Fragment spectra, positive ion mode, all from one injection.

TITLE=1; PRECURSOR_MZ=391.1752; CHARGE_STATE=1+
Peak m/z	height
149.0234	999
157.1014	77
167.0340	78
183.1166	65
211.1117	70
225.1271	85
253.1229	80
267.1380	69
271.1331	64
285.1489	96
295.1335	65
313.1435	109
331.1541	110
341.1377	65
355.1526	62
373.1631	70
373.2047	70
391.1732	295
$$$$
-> Ion formula C21H27O7+; adduct and structure open. RT = 485 s.
Annotated peaks: 149.0234: C8H5O3+ | 157.1014: C12H13+ | 167.0340: C8H7O4+ | 183.1166: C14H15+ | 211.1117: C15H15O+ | 225.1271: C16H17O+ | 253.1229: C17H17O2+ | 267.1380: C18H19O2+ | 271.1331: C17H19O3+ | 285.1489: C18H21O3+ | 295.1335: C19H19O3+ (C2H8O4 lost) | 313.1435: C19H21O4+ (C2H6O3 lost) | 331.1541: C19H23O5+ (C2H4O2 lost) | 391.1732: precursor

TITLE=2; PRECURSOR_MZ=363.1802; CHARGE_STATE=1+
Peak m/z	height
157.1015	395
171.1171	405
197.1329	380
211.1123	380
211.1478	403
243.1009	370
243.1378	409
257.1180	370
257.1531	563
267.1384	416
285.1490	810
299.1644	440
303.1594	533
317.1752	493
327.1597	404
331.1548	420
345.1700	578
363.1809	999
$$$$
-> Likely formula C20H26O6 ([M+H]+, ion C20H27O6+). RT = 485 s.
Annotated peaks: 157.1015: C12H13+ | 171.1171: C13H15+ | 197.1329: C15H17+ | 211.1123: C15H15O+ | 211.1478: C16H19+ | 243.1378: C16H19O2+ | 257.1180: C16H17O3+ | 257.1531: C17H21O2+ | 267.1384: C18H19O2+ (C2H8O4 lost) | 285.1490: C18H21O3+ (C2H6O3 lost) | 299.1644: C19H23O3+ (CH2O2 + H2O lost) | 303.1594: C18H23O4+ (C2H4O2 lost) | 317.1752: C19H25O4+ (CH2O2 lost) | 327.1597: C20H23O4+ (2 H2O lost) | 331.1548: C19H23O5+ (CH4O lost) | 345.1700: C20H25O5+ (H2O lost) | 363.1809: precursor

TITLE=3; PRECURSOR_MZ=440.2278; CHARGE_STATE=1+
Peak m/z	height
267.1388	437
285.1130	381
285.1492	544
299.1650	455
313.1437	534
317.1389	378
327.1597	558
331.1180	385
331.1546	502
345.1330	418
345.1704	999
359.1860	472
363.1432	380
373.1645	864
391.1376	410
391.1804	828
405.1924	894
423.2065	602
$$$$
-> Likely formula C22H30O8 ([M+NH4]+, ion C22H34NO8+). RT = 491 s.
Annotated peaks: 299.1650: C19H23O3+ | 313.1437: C19H21O4+ | 327.1597: C20H23O4+ | 331.1546: C19H23O5+ | 345.1330: C19H21O6+ (C3H13NO2 lost) | 345.1704: C20H25O5+ (C2H9NO3 lost) | 359.1860: C21H27O5+ (CH7NO3 lost) | 373.1645: C21H25O6+ (CH9NO2 lost) | 405.1924: C22H29O7+ (H2O + NH3 lost)

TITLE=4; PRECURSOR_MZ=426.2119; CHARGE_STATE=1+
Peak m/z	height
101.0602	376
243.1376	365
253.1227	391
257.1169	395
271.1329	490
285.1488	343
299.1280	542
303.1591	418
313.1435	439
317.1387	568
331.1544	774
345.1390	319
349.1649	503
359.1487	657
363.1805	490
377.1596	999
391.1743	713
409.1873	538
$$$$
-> Likely formula C21H28O8 ([M+NH4]+, ion C21H32NO8+). RT = 487 s.
Annotated peaks: 101.0602: C5H9O2+ | 243.1376: C16H19O2+ | 285.1488: C18H21O3+ | 299.1280: C18H19O4+ | 303.1591: C18H23O4+ | 313.1435: C19H21O4+ | 317.1387: C18H21O5+ | 331.1544: C19H23O5+ (C2H9NO3 lost) | 349.1649: C19H25O6+ (C2H7NO2 lost) | 359.1487: C20H23O6+ (CH9NO2 lost) | 363.1805: C20H27O6+ (CH5NO2 lost) | 377.1596: C20H25O7+ (CH7NO lost) | 409.1873: C21H29O8+ (NH3 lost)

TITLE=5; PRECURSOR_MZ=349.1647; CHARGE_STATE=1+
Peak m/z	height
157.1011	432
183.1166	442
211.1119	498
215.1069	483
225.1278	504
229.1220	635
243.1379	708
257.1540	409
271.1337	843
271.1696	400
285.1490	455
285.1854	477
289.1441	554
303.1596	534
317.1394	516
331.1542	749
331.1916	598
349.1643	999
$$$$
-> Ion formula C19H25O6+; adduct and structure open. RT = 492 s.
Annotated peaks: 157.1011: C12H13+ | 183.1166: C14H15+ | 211.1119: C15H15O+ | 215.1069: C14H15O2+ | 225.1278: C16H17O+ | 229.1220: C15H17O2+ | 243.1379: C16H19O2+ | 257.1540: C17H21O2+ (C2H4O4 lost) | 271.1337: C17H19O3+ (C2H6O3 lost) | 271.1696: C18H23O2+ (CH2O4 lost) | 285.1490: C18H21O3+ (CH2O2 + H2O lost) | 289.1441: C17H21O4+ (C2H4O2 lost) | 303.1596: C18H23O4+ (CH2O2 lost) | 317.1394: C18H21O5+ (CH4O lost) | 331.1542: C19H23O5+ (H2O lost) | 349.1643: precursor

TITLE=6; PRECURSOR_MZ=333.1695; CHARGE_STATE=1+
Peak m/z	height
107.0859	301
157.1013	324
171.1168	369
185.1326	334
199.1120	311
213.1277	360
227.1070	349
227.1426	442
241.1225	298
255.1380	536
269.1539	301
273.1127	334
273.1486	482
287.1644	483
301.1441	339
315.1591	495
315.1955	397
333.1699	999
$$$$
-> Ion formula C19H25O5+; adduct and structure open. RT = 493 s.
Annotated peaks: 107.0859: C8H11+ | 157.1013: C12H13+ | 171.1168: C13H15+ | 185.1326: C14H17+ | 199.1120: C14H15O+ | 213.1277: C15H17O+ | 227.1070: C15H15O2+ | 227.1426: C16H19O+ | 241.1225: C16H17O2+ (C3H8O3 lost) | 255.1380: C17H19O2+ (C2H6O3 lost) | 269.1539: C18H21O2+ (CH2O2 + H2O lost) | 273.1127: C16H17O4+ (C3H8O lost) | 273.1486: C17H21O3+ (C2H4O2 lost) | 287.1644: C18H23O3+ (CH2O2 lost) | 301.1441: C18H21O4+ (CH4O lost) | 315.1591: C19H23O4+ (H2O lost) | 333.1699: precursor

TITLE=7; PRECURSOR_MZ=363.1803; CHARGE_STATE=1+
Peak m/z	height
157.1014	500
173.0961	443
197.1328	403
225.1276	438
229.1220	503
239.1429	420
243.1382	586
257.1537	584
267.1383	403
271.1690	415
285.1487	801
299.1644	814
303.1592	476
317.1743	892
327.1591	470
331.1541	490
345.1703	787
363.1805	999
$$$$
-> Ion formula C20H27O6+; adduct and structure open. RT = 492 s.
Annotated peaks: 157.1014: C12H13+ | 197.1328: C15H17+ | 225.1276: C16H17O+ | 229.1220: C15H17O2+ | 239.1429: C17H19O+ | 243.1382: C16H19O2+ | 257.1537: C17H21O2+ | 267.1383: C18H19O2+ (C2H8O4 lost) | 271.1690: C18H23O2+ (C2H4O4 lost) | 285.1487: C18H21O3+ (C2H6O3 lost) | 299.1644: C19H23O3+ (CH2O2 + H2O lost) | 303.1592: C18H23O4+ (C2H4O2 lost) | 317.1743: C19H25O4+ (CH2O2 lost) | 327.1591: C20H23O4+ (2 H2O lost) | 331.1541: C19H23O5+ (CH4O lost) | 345.1703: C20H25O5+ (H2O lost) | 363.1805: precursor

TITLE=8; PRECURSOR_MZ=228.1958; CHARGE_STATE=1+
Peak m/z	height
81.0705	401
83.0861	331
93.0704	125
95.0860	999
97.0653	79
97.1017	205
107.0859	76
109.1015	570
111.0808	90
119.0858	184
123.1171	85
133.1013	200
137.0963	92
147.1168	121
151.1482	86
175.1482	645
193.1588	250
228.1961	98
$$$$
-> Ion formula C13H26NO2+; adduct and structure open. RT = 494 s.
Annotated peaks: 81.0705: C6H9+ | 83.0861: C6H11+ | 93.0704: C7H9+ | 95.0860: C7H11+ | 97.0653: C6H9O+ | 97.1017: C7H13+ | 107.0859: C8H11+ | 109.1015: C8H13+ | 111.0808: C7H11O+ | 119.0858: C9H11+ | 123.1171: C9H15+ | 133.1013: C10H13+ (C3H13NO2 lost) | 147.1168: C11H15+ (C2H11NO2 lost) | 151.1482: C11H19+ (C2H7NO2 lost) | 175.1482: C13H19+ (2 H2O + NH3 lost) | 193.1588: C13H21O+ (H2O + NH3 lost) | 228.1961: precursor

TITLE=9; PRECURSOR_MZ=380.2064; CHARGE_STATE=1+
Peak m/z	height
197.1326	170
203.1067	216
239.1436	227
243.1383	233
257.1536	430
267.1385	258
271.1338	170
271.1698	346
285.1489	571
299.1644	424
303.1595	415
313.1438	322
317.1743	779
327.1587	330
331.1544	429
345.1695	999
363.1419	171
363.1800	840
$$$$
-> Likely formula C20H26O6 ([M+NH4]+, ion C20H30NO6+). RT = 491 s.
Annotated peaks: 197.1326: C15H17+ | 203.1067: C13H15O2+ | 239.1436: C17H19O+ | 243.1383: C16H19O2+ | 257.1536: C17H21O2+ | 267.1385: C18H19O2+ | 271.1338: C17H19O3+ | 271.1698: C18H23O2+ | 285.1489: C18H21O3+ (C2H9NO3 lost) | 299.1644: C19H23O3+ (CH7NO3 lost) | 303.1595: C18H23O4+ (C2H7NO2 lost) | 313.1438: C19H21O4+ (CH9NO2 lost) | 317.1743: C19H25O4+ (CH5NO2 lost) | 327.1587: C20H23O4+ (2 H2O + NH3 lost) | 331.1544: C19H23O5+ (CH7NO lost) | 345.1695: C20H25O5+ (H2O + NH3 lost) | 363.1800: C20H27O6+ (NH3 lost)

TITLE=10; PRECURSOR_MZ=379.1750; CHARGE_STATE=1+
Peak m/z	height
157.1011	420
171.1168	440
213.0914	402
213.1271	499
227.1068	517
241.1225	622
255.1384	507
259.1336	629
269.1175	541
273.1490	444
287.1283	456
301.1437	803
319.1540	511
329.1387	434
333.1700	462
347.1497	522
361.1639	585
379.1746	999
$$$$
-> Ion formula C20H27O7+; adduct and structure open. RT = 488 s.
Annotated peaks: 157.1011: C12H13+ | 171.1168: C13H15+ | 213.0914: C14H13O2+ | 213.1271: C15H17O+ | 227.1068: C15H15O2+ | 241.1225: C16H17O2+ | 255.1384: C17H19O2+ | 259.1336: C16H19O3+ | 269.1175: C17H17O3+ | 273.1490: C17H21O3+ | 287.1283: C17H19O4+ (C3H8O3 lost) | 301.1437: C18H21O4+ (C2H6O3 lost) | 319.1540: C18H23O5+ (C2H4O2 lost) | 329.1387: C19H21O5+ (CH6O2 lost) | 333.1700: C19H25O5+ (CH2O2 lost) | 347.1497: C19H23O6+ (CH4O lost) | 379.1746: precursor

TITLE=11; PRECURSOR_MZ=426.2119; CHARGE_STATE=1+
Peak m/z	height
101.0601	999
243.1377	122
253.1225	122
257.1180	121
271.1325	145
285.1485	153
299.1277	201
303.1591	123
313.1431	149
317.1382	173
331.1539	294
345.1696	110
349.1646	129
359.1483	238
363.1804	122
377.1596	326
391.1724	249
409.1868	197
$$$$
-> Likely formula C21H28O8 ([M+NH4]+, ion C21H32NO8+). RT = 480 s.
Annotated peaks: 101.0601: C5H9O2+ | 243.1377: C16H19O2+ | 285.1485: C18H21O3+ | 299.1277: C18H19O4+ | 303.1591: C18H23O4+ | 313.1431: C19H21O4+ | 317.1382: C18H21O5+ | 331.1539: C19H23O5+ (C2H9NO3 lost) | 345.1696: C20H25O5+ (CH7NO3 lost) | 349.1646: C19H25O6+ (C2H7NO2 lost) | 363.1804: C20H27O6+ (CH5NO2 lost) | 377.1596: C20H25O7+ (CH7NO lost) | 409.1868: C21H29O8+ (NH3 lost)

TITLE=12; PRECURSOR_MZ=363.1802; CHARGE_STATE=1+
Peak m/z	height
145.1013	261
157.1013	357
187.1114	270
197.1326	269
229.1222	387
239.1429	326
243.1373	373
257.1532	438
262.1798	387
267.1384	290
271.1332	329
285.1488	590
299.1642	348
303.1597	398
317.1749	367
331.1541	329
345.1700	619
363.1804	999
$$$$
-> Ion formula C20H27O6+; adduct and structure open. RT = 497 s.
Annotated peaks: 145.1013: C11H13+ | 157.1013: C12H13+ | 187.1114: C13H15O+ | 197.1326: C15H17+ | 229.1222: C15H17O2+ | 239.1429: C17H19O+ | 257.1532: C17H21O2+ | 267.1384: C18H19O2+ (C2H8O4 lost) | 271.1332: C17H19O3+ (C3H8O3 lost) | 285.1488: C18H21O3+ (C2H6O3 lost) | 299.1642: C19H23O3+ (CH2O2 + H2O lost) | 303.1597: C18H23O4+ (C2H4O2 lost) | 317.1749: C19H25O4+ (CH2O2 lost) | 331.1541: C19H23O5+ (CH4O lost) | 345.1700: C20H25O5+ (H2O lost) | 363.1804: precursor

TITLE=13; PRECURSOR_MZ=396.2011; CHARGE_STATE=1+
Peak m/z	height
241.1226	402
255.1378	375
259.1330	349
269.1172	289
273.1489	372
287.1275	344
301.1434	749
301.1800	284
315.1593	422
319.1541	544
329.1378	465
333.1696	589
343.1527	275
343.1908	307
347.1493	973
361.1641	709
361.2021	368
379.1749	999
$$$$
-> Likely formula C20H26O7 ([M+NH4]+, ion C20H30NO7+). RT = 485 s.
Annotated peaks: 255.1378: C17H19O2+ | 259.1330: C16H19O3+ | 269.1172: C17H17O3+ | 273.1489: C17H21O3+ | 287.1275: C17H19O4+ | 301.1434: C18H21O4+ (C2H9NO3 lost) | 301.1800: C19H25O3+ (CH5NO4 lost) | 315.1593: C19H23O4+ (CH7NO3 lost) | 319.1541: C18H23O5+ (C2H7NO2 lost) | 333.1696: C19H25O5+ (CH5NO2 lost) | 347.1493: C19H23O6+ (CH7NO lost) | 361.1641: C20H25O6+ (H2O + NH3 lost) | 379.1749: C20H27O7+ (NH3 lost)

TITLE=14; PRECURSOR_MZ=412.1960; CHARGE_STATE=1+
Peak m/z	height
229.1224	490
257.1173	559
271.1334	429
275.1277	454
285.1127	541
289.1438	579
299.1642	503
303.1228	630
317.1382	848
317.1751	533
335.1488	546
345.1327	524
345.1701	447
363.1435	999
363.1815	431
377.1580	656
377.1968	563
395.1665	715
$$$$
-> Likely formula C20H26O8 ([M+NH4]+, ion C20H30NO8+). RT = 490 s.
Annotated peaks: 229.1224: C15H17O2+ | 271.1334: C17H19O3+ | 275.1277: C16H19O4+ | 285.1127: C17H17O4+ | 289.1438: C17H21O4+ | 299.1642: C19H23O3+ | 303.1228: C17H19O5+ | 317.1382: C18H21O5+ (C2H9NO3 lost) | 317.1751: C19H25O4+ (CH5NO4 lost) | 335.1488: C18H23O6+ (C2H7NO2 lost) | 345.1327: C19H21O6+ (CH9NO2 lost) | 363.1435: C19H23O7+ (CH7NO lost)

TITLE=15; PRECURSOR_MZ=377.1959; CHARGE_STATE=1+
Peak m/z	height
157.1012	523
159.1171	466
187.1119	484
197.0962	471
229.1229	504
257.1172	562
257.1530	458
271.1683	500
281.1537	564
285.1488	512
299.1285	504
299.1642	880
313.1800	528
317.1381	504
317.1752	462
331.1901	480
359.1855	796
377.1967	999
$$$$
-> Ion formula C21H29O6+; adduct and structure open. RT = 496 s.
Annotated peaks: 157.1012: C12H13+ | 159.1171: C12H15+ | 187.1119: C13H15O+ | 197.0962: C14H13O+ | 229.1229: C15H17O2+ | 257.1172: C16H17O3+ | 281.1537: C19H21O2+ (C2H8O4 lost) | 285.1488: C18H21O3+ (C3H8O3 lost) | 299.1285: C18H19O4+ (C3H10O2 lost) | 299.1642: C19H23O3+ (C2H6O3 lost) | 313.1800: C20H25O3+ (CH2O2 + H2O lost) | 317.1381: C18H21O5+ (C3H8O lost) | 317.1752: C19H25O4+ (C2H4O2 lost) | 331.1901: C20H27O4+ (CH2O2 lost) | 359.1855: C21H27O5+ (H2O lost) | 377.1967: precursor

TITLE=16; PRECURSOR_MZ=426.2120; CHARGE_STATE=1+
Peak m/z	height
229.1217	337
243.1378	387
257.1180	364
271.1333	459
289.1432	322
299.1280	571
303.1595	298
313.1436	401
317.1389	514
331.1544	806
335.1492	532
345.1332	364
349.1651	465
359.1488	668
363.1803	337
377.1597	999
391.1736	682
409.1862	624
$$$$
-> Likely formula C21H28O8 ([M+NH4]+, ion C21H32NO8+). RT = 493 s.
Annotated peaks: 229.1217: C15H17O2+ | 243.1378: C16H19O2+ | 289.1432: C17H21O4+ | 299.1280: C18H19O4+ | 303.1595: C18H23O4+ | 313.1436: C19H21O4+ | 317.1389: C18H21O5+ | 331.1544: C19H23O5+ (C2H9NO3 lost) | 335.1492: C18H23O6+ (C3H9NO2 lost) | 345.1332: C19H21O6+ (C2H11NO2 lost) | 349.1651: C19H25O6+ (C2H7NO2 lost) | 359.1488: C20H23O6+ (CH9NO2 lost) | 363.1803: C20H27O6+ (CH5NO2 lost) | 377.1597: C20H25O7+ (CH7NO lost) | 409.1862: C21H29O8+ (NH3 lost)

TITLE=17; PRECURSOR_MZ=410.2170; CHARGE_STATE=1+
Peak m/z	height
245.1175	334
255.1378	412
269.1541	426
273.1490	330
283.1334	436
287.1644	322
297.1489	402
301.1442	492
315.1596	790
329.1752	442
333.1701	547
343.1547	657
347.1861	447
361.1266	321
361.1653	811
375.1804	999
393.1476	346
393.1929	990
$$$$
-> Likely formula C21H28O7 ([M+NH4]+, ion C21H32NO7+). RT = 498 s.
Annotated peaks: 245.1175: C15H17O3+ | 269.1541: C18H21O2+ | 273.1490: C17H21O3+ | 283.1334: C18H19O3+ | 287.1644: C18H23O3+ | 297.1489: C19H21O3+ | 301.1442: C18H21O4+ | 315.1596: C19H23O4+ (C2H9NO3 lost) | 329.1752: C20H25O4+ (CH7NO3 lost) | 333.1701: C19H25O5+ (C2H7NO2 lost) | 343.1547: C20H23O5+ (CH9NO2 lost) | 347.1861: C20H27O5+ (CH5NO2 lost) | 361.1653: C20H25O6+ (CH7NO lost) | 375.1804: C21H27O6+ (H2O + NH3 lost)

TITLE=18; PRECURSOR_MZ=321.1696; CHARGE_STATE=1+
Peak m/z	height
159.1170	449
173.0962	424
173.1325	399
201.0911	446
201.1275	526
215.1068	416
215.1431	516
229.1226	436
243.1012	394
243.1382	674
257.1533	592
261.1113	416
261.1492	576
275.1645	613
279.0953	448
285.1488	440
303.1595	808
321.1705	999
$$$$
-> Ion formula C18H25O5+; adduct and structure open. RT = 489 s.
Annotated peaks: 159.1170: C12H15+ | 173.1325: C13H17+ | 201.0911: C13H13O2+ | 201.1275: C14H17O+ | 215.1068: C14H15O2+ | 215.1431: C15H19O+ | 229.1226: C15H17O2+ (C3H8O3 lost) | 243.1012: C15H15O3+ (C3H10O2 lost) | 243.1382: C16H19O2+ (C2H6O3 lost) | 257.1533: C17H21O2+ (CH2O2 + H2O lost) | 261.1492: C16H21O3+ (C2H4O2 lost) | 275.1645: C17H23O3+ (CH2O2 lost) | 285.1488: C18H21O3+ (2 H2O lost) | 303.1595: C18H23O4+ (H2O lost) | 321.1705: precursor

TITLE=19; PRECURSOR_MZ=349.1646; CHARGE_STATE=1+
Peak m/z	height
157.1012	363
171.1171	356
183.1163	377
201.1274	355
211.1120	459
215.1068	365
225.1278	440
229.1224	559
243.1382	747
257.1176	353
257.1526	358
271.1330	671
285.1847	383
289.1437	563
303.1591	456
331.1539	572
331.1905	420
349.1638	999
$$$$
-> Ion formula C19H25O6+; adduct and structure open. RT = 483 s.
Annotated peaks: 157.1012: C12H13+ | 171.1171: C13H15+ | 183.1163: C14H15+ | 201.1274: C14H17O+ | 211.1120: C15H15O+ | 215.1068: C14H15O2+ | 225.1278: C16H17O+ | 229.1224: C15H17O2+ | 243.1382: C16H19O2+ | 257.1176: C16H17O3+ (C3H8O3 lost) | 271.1330: C17H19O3+ (C2H6O3 lost) | 289.1437: C17H21O4+ (C2H4O2 lost) | 303.1591: C18H23O4+ (CH2O2 lost) | 331.1539: C19H23O5+ (H2O lost) | 349.1638: precursor

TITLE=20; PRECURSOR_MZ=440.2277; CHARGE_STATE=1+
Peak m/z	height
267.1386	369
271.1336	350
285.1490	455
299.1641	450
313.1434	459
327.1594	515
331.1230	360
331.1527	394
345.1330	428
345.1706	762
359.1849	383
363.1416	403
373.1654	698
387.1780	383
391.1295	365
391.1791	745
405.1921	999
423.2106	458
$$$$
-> Likely formula C22H30O8 ([M+NH4]+, ion C22H34NO8+). RT = 486 s.
Annotated peaks: 299.1641: C19H23O3+ | 313.1434: C19H21O4+ | 327.1594: C20H23O4+ | 345.1330: C19H21O6+ (C3H13NO2 lost) | 345.1706: C20H25O5+ (C2H9NO3 lost) | 359.1849: C21H27O5+ (CH7NO3 lost) | 373.1654: C21H25O6+ (CH9NO2 lost) | 405.1921: C22H29O7+ (H2O + NH3 lost)

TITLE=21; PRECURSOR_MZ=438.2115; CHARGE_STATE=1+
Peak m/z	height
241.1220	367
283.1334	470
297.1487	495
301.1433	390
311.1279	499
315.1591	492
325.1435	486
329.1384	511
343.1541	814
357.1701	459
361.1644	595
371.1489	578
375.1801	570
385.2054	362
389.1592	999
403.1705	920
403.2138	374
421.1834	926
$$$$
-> Likely formula C22H28O8 ([M+NH4]+, ion C22H32NO8+). RT = 480 s.
Annotated peaks: 241.1220: C16H17O2+ | 297.1487: C19H21O3+ | 301.1433: C18H21O4+ | 311.1279: C19H19O4+ | 315.1591: C19H23O4+ | 325.1435: C20H21O4+ | 329.1384: C19H21O5+ | 343.1541: C20H23O5+ (C2H9NO3 lost) | 357.1701: C21H25O5+ (CH7NO3 lost) | 361.1644: C20H25O6+ (C2H7NO2 lost) | 371.1489: C21H23O6+ (CH9NO2 lost) | 375.1801: C21H27O6+ (CH5NO2 lost) | 389.1592: C21H25O7+ (CH7NO lost)

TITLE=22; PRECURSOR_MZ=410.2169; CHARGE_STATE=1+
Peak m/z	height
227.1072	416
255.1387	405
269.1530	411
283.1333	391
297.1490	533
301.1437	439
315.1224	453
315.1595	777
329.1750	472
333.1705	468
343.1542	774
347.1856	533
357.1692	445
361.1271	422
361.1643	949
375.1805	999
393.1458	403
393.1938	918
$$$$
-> Likely formula C21H28O7 ([M+NH4]+, ion C21H32NO7+). RT = 489 s.
Annotated peaks: 283.1333: C18H19O3+ | 297.1490: C19H21O3+ | 301.1437: C18H21O4+ | 315.1224: C18H19O5+ (C3H13NO2 lost) | 315.1595: C19H23O4+ (C2H9NO3 lost) | 329.1750: C20H25O4+ (CH7NO3 lost) | 333.1705: C19H25O5+ (C2H7NO2 lost) | 343.1542: C20H23O5+ (CH9NO2 lost) | 347.1856: C20H27O5+ (CH5NO2 lost) | 357.1692: C21H25O5+ (2 H2O + NH3 lost) | 361.1643: C20H25O6+ (CH7NO lost) | 375.1805: C21H27O6+ (H2O + NH3 lost)

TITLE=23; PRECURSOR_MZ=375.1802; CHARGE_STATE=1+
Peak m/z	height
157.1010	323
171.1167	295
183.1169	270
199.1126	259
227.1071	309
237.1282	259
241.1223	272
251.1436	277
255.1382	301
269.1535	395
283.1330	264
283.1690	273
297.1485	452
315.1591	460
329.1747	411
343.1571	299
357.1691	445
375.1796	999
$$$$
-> Ion formula C21H27O6+; adduct and structure open. RT = 498 s.
Annotated peaks: 157.1010: C12H13+ | 171.1167: C13H15+ | 183.1169: C14H15+ | 199.1126: C14H15O+ | 227.1071: C15H15O2+ | 237.1282: C17H17O+ | 241.1223: C16H17O2+ | 251.1436: C18H19O+ | 255.1382: C17H19O2+ | 269.1535: C18H21O2+ | 283.1330: C18H19O3+ (C3H8O3 lost) | 283.1690: C19H23O2+ (C2H4O4 lost) | 297.1485: C19H21O3+ (C2H6O3 lost) | 315.1591: C19H23O4+ (C2H4O2 lost) | 329.1747: C20H25O4+ (CH2O2 lost) | 357.1691: C21H25O5+ (H2O lost) | 375.1796: precursor

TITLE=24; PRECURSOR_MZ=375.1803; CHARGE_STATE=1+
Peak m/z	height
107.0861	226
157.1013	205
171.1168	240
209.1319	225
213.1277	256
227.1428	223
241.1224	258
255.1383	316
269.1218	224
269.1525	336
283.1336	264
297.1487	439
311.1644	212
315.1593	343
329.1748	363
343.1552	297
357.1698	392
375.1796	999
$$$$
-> Ion formula C21H27O6+; adduct and structure open. RT = 490 s.
Annotated peaks: 107.0861: C8H11+ | 157.1013: C12H13+ | 171.1168: C13H15+ | 209.1319: C16H17+ | 213.1277: C15H17O+ | 227.1428: C16H19O+ | 241.1224: C16H17O2+ | 255.1383: C17H19O2+ | 283.1336: C18H19O3+ (C3H8O3 lost) | 297.1487: C19H21O3+ (C2H6O3 lost) | 311.1644: C20H23O3+ (CH2O2 + H2O lost) | 315.1593: C19H23O4+ (C2H4O2 lost) | 329.1748: C20H25O4+ (CH2O2 lost) | 343.1552: C20H23O5+ (CH4O lost) | 357.1698: C21H25O5+ (H2O lost) | 375.1796: precursor

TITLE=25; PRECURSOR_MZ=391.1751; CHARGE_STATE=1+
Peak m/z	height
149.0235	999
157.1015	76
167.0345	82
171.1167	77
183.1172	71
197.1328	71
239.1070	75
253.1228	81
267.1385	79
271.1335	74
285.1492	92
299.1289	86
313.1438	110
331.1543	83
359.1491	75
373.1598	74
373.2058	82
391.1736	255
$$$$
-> Ion formula C21H27O7+; adduct and structure open. RT = 496 s.
Annotated peaks: 149.0235: C8H5O3+ | 157.1015: C12H13+ | 167.0345: C8H7O4+ | 171.1167: C13H15+ | 183.1172: C14H15+ | 197.1328: C15H17+ | 239.1070: C16H15O2+ | 253.1228: C17H17O2+ | 267.1385: C18H19O2+ | 271.1335: C17H19O3+ | 285.1492: C18H21O3+ | 299.1289: C18H19O4+ (C3H8O3 lost) | 313.1438: C19H21O4+ (C2H6O3 lost) | 331.1543: C19H23O5+ (C2H4O2 lost) | 359.1491: C20H23O6+ (CH4O lost) | 391.1736: precursor

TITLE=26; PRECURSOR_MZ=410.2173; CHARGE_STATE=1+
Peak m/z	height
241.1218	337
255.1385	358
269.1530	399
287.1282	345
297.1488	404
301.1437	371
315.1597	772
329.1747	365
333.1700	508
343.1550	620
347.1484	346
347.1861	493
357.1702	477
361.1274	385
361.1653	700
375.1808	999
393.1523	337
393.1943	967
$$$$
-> Likely formula C21H28O7 ([M+NH4]+, ion C21H32NO7+). RT = 482 s.
Annotated peaks: 297.1488: C19H21O3+ | 301.1437: C18H21O4+ | 315.1597: C19H23O4+ (C2H9NO3 lost) | 329.1747: C20H25O4+ (CH7NO3 lost) | 333.1700: C19H25O5+ (C2H7NO2 lost) | 343.1550: C20H23O5+ (CH9NO2 lost) | 347.1484: C19H23O6+ (C2H9NO lost) | 347.1861: C20H27O5+ (CH5NO2 lost) | 357.1702: C21H25O5+ (2 H2O + NH3 lost) | 361.1653: C20H25O6+ (CH7NO lost) | 375.1808: C21H27O6+ (H2O + NH3 lost)

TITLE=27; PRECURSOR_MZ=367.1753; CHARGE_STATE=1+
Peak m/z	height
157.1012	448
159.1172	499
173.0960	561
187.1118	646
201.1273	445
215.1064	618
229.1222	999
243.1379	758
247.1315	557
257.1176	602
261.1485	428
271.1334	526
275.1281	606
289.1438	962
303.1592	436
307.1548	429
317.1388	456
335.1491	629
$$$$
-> Likely formula C19H26O7 ([M+H]+, ion C19H27O7+). RT = 484 s.
Annotated peaks: 157.1012: C12H13+ | 159.1172: C12H15+ | 187.1118: C13H15O+ | 201.1273: C14H17O+ | 215.1064: C14H15O2+ | 229.1222: C15H17O2+ | 243.1379: C16H19O2+ | 257.1176: C16H17O3+ | 261.1485: C16H21O3+ | 271.1334: C17H19O3+ (C2H8O4 lost) | 275.1281: C16H19O4+ (C3H8O3 lost) | 289.1438: C17H21O4+ (C2H6O3 lost) | 303.1592: C18H23O4+ (CH2O2 + H2O lost) | 307.1548: C17H23O5+ (C2H4O2 lost) | 317.1388: C18H21O5+ (CH6O2 lost) | 335.1491: C18H23O6+ (CH4O lost)

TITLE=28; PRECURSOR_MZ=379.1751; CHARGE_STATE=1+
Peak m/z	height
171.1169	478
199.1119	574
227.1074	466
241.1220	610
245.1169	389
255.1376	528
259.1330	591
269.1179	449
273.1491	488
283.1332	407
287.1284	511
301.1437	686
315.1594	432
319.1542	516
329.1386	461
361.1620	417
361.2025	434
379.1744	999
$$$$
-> Ion formula C20H27O7+; adduct and structure open. RT = 482 s.
Annotated peaks: 171.1169: C13H15+ | 199.1119: C14H15O+ | 227.1074: C15H15O2+ | 241.1220: C16H17O2+ | 245.1169: C15H17O3+ | 255.1376: C17H19O2+ | 259.1330: C16H19O3+ | 269.1179: C17H17O3+ | 273.1491: C17H21O3+ | 283.1332: C18H19O3+ (C2H8O4 lost) | 287.1284: C17H19O4+ (C3H8O3 lost) | 301.1437: C18H21O4+ (C2H6O3 lost) | 315.1594: C19H23O4+ (CH2O2 + H2O lost) | 319.1542: C18H23O5+ (C2H4O2 lost) | 329.1386: C19H21O5+ (CH6O2 lost) | 379.1744: precursor

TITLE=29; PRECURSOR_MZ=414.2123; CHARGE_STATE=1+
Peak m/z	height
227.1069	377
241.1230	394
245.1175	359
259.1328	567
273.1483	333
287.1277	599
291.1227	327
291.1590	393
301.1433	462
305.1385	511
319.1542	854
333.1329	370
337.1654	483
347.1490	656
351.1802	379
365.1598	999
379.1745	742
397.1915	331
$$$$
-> Likely formula C20H28O8 ([M+NH4]+, ion C20H32NO8+). RT = 484 s.
Annotated peaks: 227.1069: C15H15O2+ | 273.1483: C17H21O3+ | 287.1277: C17H19O4+ | 291.1590: C17H23O4+ | 301.1433: C18H21O4+ | 305.1385: C17H21O5+ | 319.1542: C18H23O5+ (C2H9NO3 lost) | 333.1329: C18H21O6+ (C2H11NO2 lost) | 337.1654: C18H25O6+ (C2H7NO2 lost) | 347.1490: C19H23O6+ (CH9NO2 lost) | 351.1802: C19H27O6+ (CH5NO2 lost) | 365.1598: C19H25O7+ (CH7NO lost) | 379.1745: C20H27O7+ (H2O + NH3 lost)

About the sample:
Source given for the study: environmental samples
Acquired on: Q Exactive
Preparation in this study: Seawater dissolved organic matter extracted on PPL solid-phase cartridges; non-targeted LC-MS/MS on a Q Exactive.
Extract: PPL solid-phase extraction
Material: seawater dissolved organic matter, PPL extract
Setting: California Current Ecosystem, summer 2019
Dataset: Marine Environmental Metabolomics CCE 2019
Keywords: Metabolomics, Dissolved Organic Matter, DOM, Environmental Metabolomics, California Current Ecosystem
